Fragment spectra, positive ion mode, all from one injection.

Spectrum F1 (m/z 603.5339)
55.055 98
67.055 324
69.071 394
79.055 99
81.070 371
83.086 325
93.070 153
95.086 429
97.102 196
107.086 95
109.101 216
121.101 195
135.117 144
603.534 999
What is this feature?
The ion is C39H71O4+. RT 18.9 min.
Annotated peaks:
603.534: C39H71O4+ (precursor)
135.117: C10H15+
121.101: C9H13+
109.101: C8H13+
107.086: C8H11+
97.102: C7H13+
95.086: C7H11+
93.070: C7H9+
83.086: C6H11+
81.070: C6H9+
79.055: C6H7+
69.071: C5H9+
67.055: C5H7+
55.055: C4H7+

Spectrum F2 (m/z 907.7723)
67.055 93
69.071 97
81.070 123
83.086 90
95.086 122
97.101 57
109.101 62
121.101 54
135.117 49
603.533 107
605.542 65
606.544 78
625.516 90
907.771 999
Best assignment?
Ion formula probably C57H104NaO6+. RT 18.9 min.
Annotated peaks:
907.771: C57H104NaO6+ (precursor)
625.516: C39H70NaO4+
603.533: C37H72NaO4+
135.117: C10H15+
121.101: C9H13+
109.101: C8H13+
97.101: C7H13+
95.086: C7H11+
83.086: C6H11+
81.070: C6H9+
69.071: C5H9+
67.055: C5H7+

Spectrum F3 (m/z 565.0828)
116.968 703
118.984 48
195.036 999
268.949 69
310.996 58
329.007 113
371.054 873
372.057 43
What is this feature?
Unassigned. RT 18.9 min.

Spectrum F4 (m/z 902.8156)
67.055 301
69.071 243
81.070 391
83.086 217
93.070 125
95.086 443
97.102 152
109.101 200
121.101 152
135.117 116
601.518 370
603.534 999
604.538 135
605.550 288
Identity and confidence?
[M+NH4]+ of TG 54:3, C57H104O6 (rule-based lipid annotation). RT 18.9 min.
Annotated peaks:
605.550: C39H73O4+
135.117: C10H15+
121.101: C9H13+
109.101: C8H13+
97.102: C7H13+
95.086: C7H11+
93.070: C7H9+
83.086: C6H11+
81.070: C6H9+
69.071: C5H9+
67.055: C5H7+

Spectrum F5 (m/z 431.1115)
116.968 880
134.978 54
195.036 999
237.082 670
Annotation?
No annotation. RT 19.0 min.

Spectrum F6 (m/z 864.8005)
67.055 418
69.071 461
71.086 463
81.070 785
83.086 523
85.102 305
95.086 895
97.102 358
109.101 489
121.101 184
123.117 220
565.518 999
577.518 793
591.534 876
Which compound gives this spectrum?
triacylglycerol; TG 51:1; C54H102O6; [M+NH4]+. Only the total of carbons and double bonds is known. RT 19.0 min.
Annotated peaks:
591.534: C38H71O4+
577.518: C37H69O4+
565.518: C36H69O4+
123.117: C9H15+
121.101: C9H13+
109.101: C8H13+
97.102: C7H13+
95.086: C7H11+
85.102: C6H13+
83.086: C6H11+
81.070: C6H9+
71.086: C5H11+
69.071: C5H9+
67.055: C5H7+

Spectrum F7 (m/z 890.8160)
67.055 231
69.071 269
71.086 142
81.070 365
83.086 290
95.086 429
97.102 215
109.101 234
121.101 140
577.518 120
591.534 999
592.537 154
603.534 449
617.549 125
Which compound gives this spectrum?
Lipid: TG 53:2 (C56H104O6, [M+NH4]+). RT 19.0 min.
Annotated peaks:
121.101: C9H13+
109.101: C8H13+
97.102: C7H13+
95.086: C7H11+
83.086: C6H11+
81.070: C6H9+
71.086: C5H11+
69.071: C5H9+
67.055: C5H7+

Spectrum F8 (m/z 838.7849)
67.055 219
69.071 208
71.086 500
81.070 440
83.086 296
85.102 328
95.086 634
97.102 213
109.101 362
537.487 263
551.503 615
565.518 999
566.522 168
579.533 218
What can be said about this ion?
[M+NH4]+ of TG 49:0, C52H100O6 (rule-based lipid annotation). RT 19.0 min.
Annotated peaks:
565.518: C36H69O4+
537.487: C34H65O4+
109.101: C8H13+
97.102: C7H13+
95.086: C7H11+
85.102: C6H13+
83.086: C6H11+
81.070: C6H9+
71.086: C5H11+
69.071: C5H9+
67.055: C5H7+

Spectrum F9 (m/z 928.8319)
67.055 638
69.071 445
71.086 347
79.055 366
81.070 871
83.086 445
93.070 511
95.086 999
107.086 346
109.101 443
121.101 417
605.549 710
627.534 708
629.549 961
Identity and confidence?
triacylglycerol; TG 56:4; C59H106O6; [M+NH4]+. RT 19.0 min.
Annotated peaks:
121.101: C9H13+
109.101: C8H13+
107.086: C8H11+
95.086: C7H11+
93.070: C7H9+
83.086: C6H11+
81.070: C6H9+
79.055: C6H7+
71.086: C5H11+
69.071: C5H9+
67.055: C5H7+

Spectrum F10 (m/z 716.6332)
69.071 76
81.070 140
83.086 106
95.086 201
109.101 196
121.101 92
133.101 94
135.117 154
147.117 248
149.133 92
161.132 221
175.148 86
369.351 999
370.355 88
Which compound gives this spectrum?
Fragments are those of a cholesteryl ester. Mass fits CE 22:5, C49H78O2, as [M+NH4]+. RT 19.0 min.
Annotated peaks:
175.148: C13H19+
161.132: C12H17+
149.133: C11H17+
147.117: C11H15+
135.117: C10H15+
133.101: C10H13+
121.101: C9H13+
109.101: C8H13+
95.086: C7H11+
83.086: C6H11+
81.070: C6H9+
69.071: C5H9+

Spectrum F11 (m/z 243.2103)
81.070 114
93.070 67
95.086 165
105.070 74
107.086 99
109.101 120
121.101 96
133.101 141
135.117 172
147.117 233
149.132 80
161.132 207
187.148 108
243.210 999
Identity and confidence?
The ion is C18H27+. RT 19.0 min.
Annotated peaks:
243.210: C18H27+ (precursor)
187.148: C14H19+ (C4H8 lost)
161.132: C12H17+ (C6H10 lost)
149.132: C11H17+ (C7H10 lost)
147.117: C11H15+ (C7H12 lost)
135.117: C10H15+
133.101: C10H13+
121.101: C9H13+
109.101: C8H13+
107.086: C8H11+
105.070: C8H9+
95.086: C7H11+
93.070: C7H9+
81.070: C6H9+

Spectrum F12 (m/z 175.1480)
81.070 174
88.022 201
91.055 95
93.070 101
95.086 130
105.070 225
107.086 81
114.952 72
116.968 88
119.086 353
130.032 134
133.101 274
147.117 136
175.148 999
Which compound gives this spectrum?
The ion is C13H19+. RT 19.0 min.
Ranked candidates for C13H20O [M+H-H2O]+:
2,5,5-trimethyl-1,3,6,7-tetrahydronaphthalen-2-ol, CC1(O)CC=C2C(=CCCC2(C)C)C1 0.12
CC1=CC2=CC(O)CC(C)(C)C2CC1 (in silico) 0.03
something else 0.85
Annotated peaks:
175.148: C13H19+ (precursor)
147.117: C11H15+ (C2H4 lost)
133.101: C10H13+ (C3H6 lost)
119.086: C9H11+ (C4H8 lost)
107.086: C8H11+ (C5H8 lost)
105.070: C8H9+ (C5H10 lost)
95.086: C7H11+ (C6H8 lost)
93.070: C7H9+ (C6H10 lost)
91.055: C7H7+ (C6H12 lost)
81.070: C6H9+ (C7H10 lost)

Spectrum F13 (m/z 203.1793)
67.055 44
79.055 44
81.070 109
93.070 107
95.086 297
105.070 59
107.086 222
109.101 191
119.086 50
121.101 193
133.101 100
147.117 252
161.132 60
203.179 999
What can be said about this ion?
The ion is C15H23+. RT 19.0 min.
Annotated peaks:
203.179: C15H23+ (precursor)
161.132: C12H17+ (C3H6 lost)
147.117: C11H15+ (C4H8 lost)
133.101: C10H13+ (C5H10 lost)
121.101: C9H13+ (C6H10 lost)
119.086: C9H11+ (C6H12 lost)
109.101: C8H13+ (C7H10 lost)
107.086: C8H11+ (C7H12 lost)
105.070: C8H9+ (C7H14 lost)
95.086: C7H11+
93.070: C7H9+
81.070: C6H9+
79.055: C6H7+
67.055: C5H7+

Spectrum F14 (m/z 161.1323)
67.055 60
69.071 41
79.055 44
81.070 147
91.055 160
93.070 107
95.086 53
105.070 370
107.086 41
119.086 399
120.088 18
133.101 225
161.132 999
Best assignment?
The ion is C12H17+. RT 19.0 min.
Annotated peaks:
161.132: C12H17+ (precursor)
133.101: C10H13+ (C2H4 lost)
119.086: C9H11+ (C3H6 lost)
107.086: C8H11+ (C4H6 lost)
105.070: C8H9+ (C4H8 lost)
95.086: C7H11+ (C5H6 lost)
93.070: C7H9+ (C5H8 lost)
91.055: C7H7+ (C5H10 lost)
81.070: C6H9+ (C6H8 lost)
79.055: C6H7+ (C6H10 lost)
69.071: C5H9+ (C7H8 lost)
67.055: C5H7+ (C7H10 lost)

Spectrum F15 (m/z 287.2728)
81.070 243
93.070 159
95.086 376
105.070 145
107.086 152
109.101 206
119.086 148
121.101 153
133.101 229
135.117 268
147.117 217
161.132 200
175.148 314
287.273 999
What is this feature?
The ion is C21H35+. RT 19.0 min.
Annotated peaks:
287.273: C21H35+ (precursor)
175.148: C13H19+
161.132: C12H17+
147.117: C11H15+
135.117: C10H15+
133.101: C10H13+
121.101: C9H13+
119.086: C9H11+
109.101: C8H13+
107.086: C8H11+
105.070: C8H9+
95.086: C7H11+
93.070: C7H9+
81.070: C6H9+

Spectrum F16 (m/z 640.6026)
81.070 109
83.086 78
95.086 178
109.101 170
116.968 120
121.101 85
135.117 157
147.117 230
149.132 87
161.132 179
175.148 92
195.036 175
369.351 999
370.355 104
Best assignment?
Level 3: CE 16:1 | C43H74O2 | [M+NH4]+. RT 19.0 min.
Annotated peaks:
175.148: C13H19+
161.132: C12H17+
149.132: C11H17+
147.117: C11H15+
135.117: C10H15+
121.101: C9H13+
109.101: C8H13+
95.086: C7H11+
83.086: C6H11+
81.070: C6H9+

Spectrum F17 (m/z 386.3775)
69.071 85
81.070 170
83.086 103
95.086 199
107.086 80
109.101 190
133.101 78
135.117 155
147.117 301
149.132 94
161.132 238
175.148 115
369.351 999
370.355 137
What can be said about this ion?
The ion is C27H48N+. RT 19.1 min.
Annotated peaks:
369.351: C27H45+ (NH3 lost)
175.148: C13H19+
161.132: C12H17+
149.132: C11H17+
147.117: C11H15+
135.117: C10H15+
133.101: C10H13+
109.101: C8H13+
107.086: C8H11+
95.086: C7H11+
83.086: C6H11+
81.070: C6H9+
69.071: C5H9+

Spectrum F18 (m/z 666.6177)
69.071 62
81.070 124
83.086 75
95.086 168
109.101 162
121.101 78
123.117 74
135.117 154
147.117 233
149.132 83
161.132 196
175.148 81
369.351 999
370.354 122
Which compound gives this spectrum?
Lipid: CE 18:2 (C45H76O2, [M+NH4]+). RT 19.1 min.
Annotated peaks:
369.351: C27H45+
175.148: C13H19+
161.132: C12H17+
149.132: C11H17+
147.117: C11H15+
135.117: C10H15+
123.117: C9H15+
121.101: C9H13+
109.101: C8H13+
95.086: C7H11+
83.086: C6H11+
81.070: C6H9+
69.071: C5H9+

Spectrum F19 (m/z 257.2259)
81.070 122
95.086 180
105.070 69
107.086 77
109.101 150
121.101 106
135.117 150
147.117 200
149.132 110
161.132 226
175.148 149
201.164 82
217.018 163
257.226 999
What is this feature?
The ion is C19H29+. Class: Steroids and steroid derivatives. RT 19.1 min.
Ranked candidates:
Androstane-3,17-diol, CC12CCC3C(CCC4CC(O)CCC43C)C1CCC2O as [M+H-2H2O]+ 0.17
CC12CCCC1C1CC=C3CC(O)CCC3(C)C1CC2 as [M+H-H2O]+ 0.09
CC12CCCC=C1CCC1C2CCC2(C)C(O)CCC12 as [M+H-H2O]+ 0.09
something else 0.65
Annotated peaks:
257.226: C19H29+ (precursor)
201.164: C15H21+ (C4H8 lost)
175.148: C13H19+ (C6H10 lost)
161.132: C12H17+ (C7H12 lost)
149.132: C11H17+
147.117: C11H15+
135.117: C10H15+
121.101: C9H13+
109.101: C8H13+
107.086: C8H11+
105.070: C8H9+
95.086: C7H11+
81.070: C6H9+

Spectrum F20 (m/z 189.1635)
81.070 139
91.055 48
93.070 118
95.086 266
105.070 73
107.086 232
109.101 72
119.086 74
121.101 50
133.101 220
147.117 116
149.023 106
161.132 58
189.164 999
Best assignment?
The ion is C14H21+. RT 19.1 min.
Annotated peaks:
189.164: C14H21+ (precursor)
161.132: C12H17+ (C2H4 lost)
147.117: C11H15+ (C3H6 lost)
133.101: C10H13+ (C4H8 lost)
121.101: C9H13+ (C5H8 lost)
119.086: C9H11+ (C5H10 lost)
109.101: C8H13+ (C6H8 lost)
107.086: C8H11+ (C6H10 lost)
105.070: C8H9+ (C6H12 lost)
95.086: C7H11+ (C7H10 lost)
93.070: C7H9+ (C7H12 lost)
91.055: C7H7+ (C7H14 lost)
81.070: C6H9+

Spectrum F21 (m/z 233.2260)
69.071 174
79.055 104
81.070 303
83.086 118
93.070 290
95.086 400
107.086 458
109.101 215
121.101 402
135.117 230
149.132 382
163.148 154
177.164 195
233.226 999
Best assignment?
The ion is C17H29+. RT 19.1 min.
Ranked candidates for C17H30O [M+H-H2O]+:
heptadeca-7,9,12-trien-6-ol, CCCCC=CCC=CC=CC(O)CCCCC 0.11
C=CCCCCCC(O)C=CC=CCCCCC (in silico) 0.04
something else 0.85
Annotated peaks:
233.226: C17H29+ (precursor)
177.164: C13H21+ (C4H8 lost)
163.148: C12H19+ (C5H10 lost)
149.132: C11H17+ (C6H12 lost)
135.117: C10H15+ (C7H14 lost)
121.101: C9H13+
109.101: C8H13+
107.086: C8H11+
95.086: C7H11+
93.070: C7H9+
83.086: C6H11+
81.070: C6H9+
79.055: C6H7+
69.071: C5H9+

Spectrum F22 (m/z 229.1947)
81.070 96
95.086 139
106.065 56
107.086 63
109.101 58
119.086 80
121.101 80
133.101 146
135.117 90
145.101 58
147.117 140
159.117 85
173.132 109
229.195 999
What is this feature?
The ion is C17H25+. RT 19.1 min.
Annotated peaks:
229.195: C17H25+ (precursor)
173.132: C13H17+ (C4H8 lost)
159.117: C12H15+ (C5H10 lost)
147.117: C11H15+ (C6H10 lost)
145.101: C11H13+ (C6H12 lost)
135.117: C10H15+ (C7H10 lost)
133.101: C10H13+ (C7H12 lost)
121.101: C9H13+
119.086: C9H11+
109.101: C8H13+
107.086: C8H11+
95.086: C7H11+
81.070: C6H9+

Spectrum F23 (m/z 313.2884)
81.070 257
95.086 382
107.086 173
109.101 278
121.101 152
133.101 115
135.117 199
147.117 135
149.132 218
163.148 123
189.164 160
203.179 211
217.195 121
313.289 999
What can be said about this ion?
The ion is C23H37+. RT 19.1 min.
Annotated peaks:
313.289: C23H37+ (precursor)
217.195: C16H25+ (C7H12 lost)
203.179: C15H23+
189.164: C14H21+
163.148: C12H19+
149.132: C11H17+
147.117: C11H15+
135.117: C10H15+
133.101: C10H13+
121.101: C9H13+
109.101: C8H13+
107.086: C8H11+
95.086: C7H11+
81.070: C6H9+

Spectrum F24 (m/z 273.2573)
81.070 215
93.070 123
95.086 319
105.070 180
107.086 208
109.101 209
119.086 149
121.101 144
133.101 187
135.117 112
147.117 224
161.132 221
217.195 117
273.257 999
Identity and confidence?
The ion is C20H33+. RT 19.1 min.
Annotated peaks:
273.257: C20H33+ (precursor)
161.132: C12H17+
147.117: C11H15+
135.117: C10H15+
133.101: C10H13+
121.101: C9H13+
119.086: C9H11+
109.101: C8H13+
107.086: C8H11+
105.070: C8H9+
95.086: C7H11+
93.070: C7H9+
81.070: C6H9+

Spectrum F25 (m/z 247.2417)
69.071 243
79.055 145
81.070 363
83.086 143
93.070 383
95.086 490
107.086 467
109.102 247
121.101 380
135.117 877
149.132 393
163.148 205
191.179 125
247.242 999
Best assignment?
The ion is C18H31+. RT 19.1 min.
Annotated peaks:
247.242: C18H31+ (precursor)
191.179: C14H23+ (C4H8 lost)
163.148: C12H19+ (C6H12 lost)
149.132: C11H17+ (C7H14 lost)
135.117: C10H15+
121.101: C9H13+
109.102: C8H13+
107.086: C8H11+
95.086: C7H11+
93.070: C7H9+
83.086: C6H11+
81.070: C6H9+
79.055: C6H7+
69.071: C5H9+

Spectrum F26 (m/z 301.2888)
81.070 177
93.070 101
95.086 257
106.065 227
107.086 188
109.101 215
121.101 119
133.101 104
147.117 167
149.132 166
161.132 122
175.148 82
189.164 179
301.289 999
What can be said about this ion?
The ion is C22H37+. RT 19.1 min.
Annotated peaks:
301.289: C22H37+ (precursor)
189.164: C14H21+
175.148: C13H19+
161.132: C12H17+
149.132: C11H17+
147.117: C11H15+
133.101: C10H13+
121.101: C9H13+
109.101: C8H13+
107.086: C8H11+
95.086: C7H11+
93.070: C7H9+
81.070: C6H9+

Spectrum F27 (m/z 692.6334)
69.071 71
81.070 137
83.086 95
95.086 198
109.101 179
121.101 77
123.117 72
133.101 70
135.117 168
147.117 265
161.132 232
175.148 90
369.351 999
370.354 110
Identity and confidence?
[M+NH4]+ of CE 20:3, C47H78O2 (rule-based lipid annotation). RT 19.1 min.
Annotated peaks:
175.148: C13H19+
161.132: C12H17+
147.117: C11H15+
135.117: C10H15+
133.101: C10H13+
123.117: C9H15+
121.101: C9H13+
109.101: C8H13+
95.086: C7H11+
83.086: C6H11+
81.070: C6H9+
69.071: C5H9+

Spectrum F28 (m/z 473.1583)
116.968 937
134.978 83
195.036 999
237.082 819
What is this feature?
Unknown. RT 19.2 min.

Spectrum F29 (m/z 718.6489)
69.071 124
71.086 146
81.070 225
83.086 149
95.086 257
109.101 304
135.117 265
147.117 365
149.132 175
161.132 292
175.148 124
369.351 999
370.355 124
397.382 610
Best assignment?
Level 3: CE 22:4 | C49H80O2 | [M+NH4]+. RT 19.2 min.
Annotated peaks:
369.351: C27H45+
175.148: C13H19+
161.132: C12H17+
149.132: C11H17+
147.117: C11H15+
135.117: C10H15+
109.101: C8H13+
95.086: C7H11+
83.086: C6H11+
81.070: C6H9+
71.086: C5H11+
69.071: C5H9+

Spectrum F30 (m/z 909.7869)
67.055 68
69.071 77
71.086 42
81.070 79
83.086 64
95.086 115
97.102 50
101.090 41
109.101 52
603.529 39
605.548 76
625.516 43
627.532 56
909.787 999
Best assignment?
Likely formula C57H106O6 ([M+Na]+, ion C57H106NaO6+). RT 19.2 min.
Annotated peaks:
909.787: C57H106NaO6+ (precursor)
627.532: C39H72NaO4+
625.516: C39H70NaO4+
605.548: C37H74NaO4+
109.101: C8H13+
97.102: C7H13+
95.086: C7H11+
83.086: C6H11+
81.070: C6H9+
71.086: C5H11+
69.071: C5H9+
67.055: C5H7+

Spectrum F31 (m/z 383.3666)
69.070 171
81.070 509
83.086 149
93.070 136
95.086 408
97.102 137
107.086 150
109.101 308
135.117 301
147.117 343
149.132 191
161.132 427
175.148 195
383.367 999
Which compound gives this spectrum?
The ion is C28H47+. RT 19.3 min.
Ranked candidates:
Campesterol, CC(C)C(C)CCC(C)C1CCC2C3CC=C4CC(O)CCC4(C)C3CCC12C as [M+H-H2O]+ 0.26
6alpha-hydroxycampestanol, CC(C)C(C)CCC(C)C1CCC2C3CC(O)C4CC(O)CCC4(C)C3CCC12C as [M+H-2H2O]+ 0.04
something else 0.70
Annotated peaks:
383.367: C28H47+ (precursor)
175.148: C13H19+
161.132: C12H17+
149.132: C11H17+
147.117: C11H15+
135.117: C10H15+
109.101: C8H13+
107.086: C8H11+
97.102: C7H13+
95.086: C7H11+
93.070: C7H9+
83.086: C6H11+
81.070: C6H9+
69.070: C5H9+

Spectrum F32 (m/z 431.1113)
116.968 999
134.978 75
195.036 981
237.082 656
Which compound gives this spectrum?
No annotation. RT 19.3 min.

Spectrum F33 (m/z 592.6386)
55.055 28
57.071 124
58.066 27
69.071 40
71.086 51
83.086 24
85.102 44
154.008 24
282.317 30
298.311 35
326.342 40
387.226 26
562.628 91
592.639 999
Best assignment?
Ion formula probably C40H82NO+. RT 19.3 min.
Annotated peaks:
592.639: C40H82NO+ (precursor)
562.628: C39H80N+ (CH2O lost)
326.342: C21H44NO+
298.311: C19H40NO+
282.317: C19H40N+
85.102: C6H13+
83.086: C6H11+
71.086: C5H11+
69.071: C5H9+
58.066: C3H8N+
57.071: C4H9+
55.055: C4H7+

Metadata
Organism or sample type: Homo sapiens
Mass spectrometer: Q-Exactive MS
Study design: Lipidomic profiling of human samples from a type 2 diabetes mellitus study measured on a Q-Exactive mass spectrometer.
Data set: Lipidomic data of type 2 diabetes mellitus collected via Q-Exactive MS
